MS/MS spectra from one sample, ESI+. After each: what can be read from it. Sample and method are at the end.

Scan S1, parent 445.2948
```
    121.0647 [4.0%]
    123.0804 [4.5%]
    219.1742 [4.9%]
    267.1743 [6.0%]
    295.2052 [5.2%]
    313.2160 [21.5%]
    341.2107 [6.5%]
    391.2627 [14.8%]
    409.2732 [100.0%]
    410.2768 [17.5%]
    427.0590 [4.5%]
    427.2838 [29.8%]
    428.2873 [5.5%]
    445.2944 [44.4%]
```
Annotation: Ion C27H41O5+, likely [M+H]+ of C27H40O5; structure open. Observed at 4.7 min.
Assigned peaks: m/z 445.2944 precursor; m/z 427.2838 C27H39O4+; m/z 409.2732 C27H37O3+; m/z 391.2627 C27H35O2+; m/z 341.2107 C22H29O3+; m/z 313.2160 C21H29O2+; m/z 295.2052 C21H27O+; m/z 267.1743 C19H23O+; m/z 219.1742 C15H23O+; m/z 123.0804 C8H11O+; m/z 121.0647 C8H9O+

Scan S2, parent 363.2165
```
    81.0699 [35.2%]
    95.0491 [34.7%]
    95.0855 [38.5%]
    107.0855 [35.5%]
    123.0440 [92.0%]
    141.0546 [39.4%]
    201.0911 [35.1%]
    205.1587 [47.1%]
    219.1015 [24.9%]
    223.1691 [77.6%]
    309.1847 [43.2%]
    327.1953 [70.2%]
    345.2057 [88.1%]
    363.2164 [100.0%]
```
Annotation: The ion is C21H31O5+. Class: Prenol lipids. Observed at 4.7 min.
Assigned peaks: m/z 363.2164 precursor; m/z 345.2057 C21H29O4+; m/z 327.1953 C21H27O3+; m/z 309.1847 C21H25O2+; m/z 223.1691 C14H23O2+; m/z 219.1015 C13H15O3+; m/z 205.1587 C14H21O+; m/z 201.0911 C13H13O2+; m/z 141.0546 C7H9O3+; m/z 123.0440 C7H7O2+; m/z 107.0855 C8H11+; m/z 95.0855 C7H11+; m/z 95.0491 C6H7O+; m/z 81.0699 C6H9+

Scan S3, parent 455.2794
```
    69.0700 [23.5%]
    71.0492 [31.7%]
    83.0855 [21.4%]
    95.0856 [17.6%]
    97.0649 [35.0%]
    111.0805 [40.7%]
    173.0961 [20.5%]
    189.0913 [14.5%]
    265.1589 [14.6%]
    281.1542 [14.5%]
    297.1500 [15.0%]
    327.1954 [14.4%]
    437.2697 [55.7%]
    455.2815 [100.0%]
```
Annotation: The ion is C28H39O5+. Observed at 4.7 min.
Assigned peaks: m/z 455.2815 precursor; m/z 437.2697 C28H37O4+; m/z 327.1954 C21H27O3+; m/z 281.1542 C19H21O2+; m/z 265.1589 C19H21O+; m/z 189.0913 C12H13O2+; m/z 173.0961 C12H13O+; m/z 111.0805 C7H11O+; m/z 97.0649 C6H9O+; m/z 95.0856 C7H11+; m/z 83.0855 C6H11+; m/z 71.0492 C4H7O+; m/z 69.0700 C5H9+

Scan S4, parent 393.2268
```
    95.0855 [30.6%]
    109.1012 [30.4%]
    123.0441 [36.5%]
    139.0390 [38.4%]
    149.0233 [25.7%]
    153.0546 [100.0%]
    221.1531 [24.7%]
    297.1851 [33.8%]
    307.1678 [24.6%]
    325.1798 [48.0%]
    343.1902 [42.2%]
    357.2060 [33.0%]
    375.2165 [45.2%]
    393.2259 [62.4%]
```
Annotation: The ion is C22H33O6+. Observed at 4.7 min.
Assigned peaks: m/z 393.2259 precursor; m/z 375.2165 C22H31O5+; m/z 357.2060 C22H29O4+; m/z 343.1902 C21H27O4+; m/z 325.1798 C21H25O3+; m/z 297.1851 C20H25O2+; m/z 221.1531 C14H21O2+; m/z 153.0546 C8H9O3+; m/z 149.0233 C8H5O3+; m/z 139.0390 C7H7O3+; m/z 123.0441 C7H7O2+; m/z 109.1012 C8H13+; m/z 95.0855 C7H11+

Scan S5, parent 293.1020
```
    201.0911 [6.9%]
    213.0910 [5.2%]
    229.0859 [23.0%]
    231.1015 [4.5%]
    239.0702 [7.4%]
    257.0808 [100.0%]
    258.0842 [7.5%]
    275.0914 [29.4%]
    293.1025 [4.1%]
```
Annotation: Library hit: Altenuene; C15H16O6; [M+H]+; COc1cc(O)c2c(c1)C1=CC(O)C(O)CC1(C)OC2=O. Compound class: Organoheterocyclic compounds / Benzopyrans. Observed at 4.7 min.
Assigned peaks: m/z 293.1025 precursor; m/z 275.0914 C15H15O5+; m/z 257.0808 C15H13O4+; m/z 239.0702 C15H11O3+; m/z 231.1015 C14H15O3+; m/z 229.0859 C14H13O3+; m/z 213.0910 C14H13O2+; m/z 201.0911 C13H13O2+

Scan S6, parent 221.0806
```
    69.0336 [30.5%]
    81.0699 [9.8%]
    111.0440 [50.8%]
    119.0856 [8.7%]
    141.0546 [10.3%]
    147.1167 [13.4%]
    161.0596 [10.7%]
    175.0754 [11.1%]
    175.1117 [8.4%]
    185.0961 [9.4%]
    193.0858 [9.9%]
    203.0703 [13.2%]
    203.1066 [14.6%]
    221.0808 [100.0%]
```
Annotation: The ion is C12H13O4+. Observed at 4.8 min.
Assigned peaks: m/z 221.0808 precursor; m/z 203.0703 C12H11O3+; m/z 193.0858 C11H13O3+; m/z 175.0754 C11H11O2+; m/z 161.0596 C10H9O2+; m/z 141.0546 C7H9O3+; m/z 119.0856 C9H11+; m/z 111.0440 C6H7O2+; m/z 81.0699 C6H9+; m/z 69.0336 C4H5O+

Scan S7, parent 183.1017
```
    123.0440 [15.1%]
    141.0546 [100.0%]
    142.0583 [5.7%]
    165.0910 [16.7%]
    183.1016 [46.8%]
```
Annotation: Ion C10H15O3+, likely [M+H]+ of C10H14O3; structure open. Observed at 4.8 min.
Assigned peaks: m/z 183.1016 precursor; m/z 165.0910 C10H13O2+; m/z 141.0546 C7H9O3+; m/z 123.0440 C7H7O2+
Chance of each structure for C10H14O3 [M+H]+: 0.06 CC1CCC2=C(CC(O)CC2=O)O1 (in silico); 0.06 CC1CCC2=C(O1)C(O)CCC2=O (in silico); 0.03 CC(C)C1CC2=C(OCCO2)C1=O; 0.03 Phomopone A, CC1CCC2=C(CCC(O)C2=O)O1; 0.03 CC1CC(O)C2=C(CCCC2=O)O1 (in silico); 0.79 something else

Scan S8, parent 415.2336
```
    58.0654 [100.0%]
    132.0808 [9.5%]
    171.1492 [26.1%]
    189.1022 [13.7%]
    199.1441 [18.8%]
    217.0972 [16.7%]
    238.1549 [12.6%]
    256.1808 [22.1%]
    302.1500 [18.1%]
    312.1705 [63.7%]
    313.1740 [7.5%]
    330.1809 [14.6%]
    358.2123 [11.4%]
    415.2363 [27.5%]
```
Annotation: C22H30N4O4, seen as [M+H]+. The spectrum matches Tentoxin, CC(C)CC1NC(=O)C(C)N(C)C(=O)CNC(=O)C(=Cc2ccccc2)N(C)C1=O (MSI level 2). Regioisomers cannot be ruled out by MS2. (Organic acids and derivatives > Carboxylic acids and derivatives). Observed at 4.8 min.
Assigned peaks: m/z 415.2363 precursor; m/z 358.2123 C20H28N3O3+; m/z 330.1809 C18H24N3O3+; m/z 312.1705 C18H22N3O2+; m/z 302.1500 C16H20N3O3+; m/z 256.1808 C16H22N3+; m/z 238.1549 C12H20N3O2+; m/z 217.0972 C12H13N2O2+; m/z 199.1441 C10H19N2O2+; m/z 189.1022 C11H13N2O+; m/z 171.1492 C9H19N2O+; m/z 132.0808 C9H10N+; m/z 58.0654 C3H8N+

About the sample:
Source: Alternaria
Acquired on: Q Exactive
Study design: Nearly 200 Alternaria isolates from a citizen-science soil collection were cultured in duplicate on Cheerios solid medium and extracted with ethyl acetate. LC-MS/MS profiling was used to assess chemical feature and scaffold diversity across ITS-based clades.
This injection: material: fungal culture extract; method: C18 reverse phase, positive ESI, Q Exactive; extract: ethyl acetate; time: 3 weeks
Study: Chemical and Genetic Fungal Diversity
Keywords: LCMS, ALTERNARIA
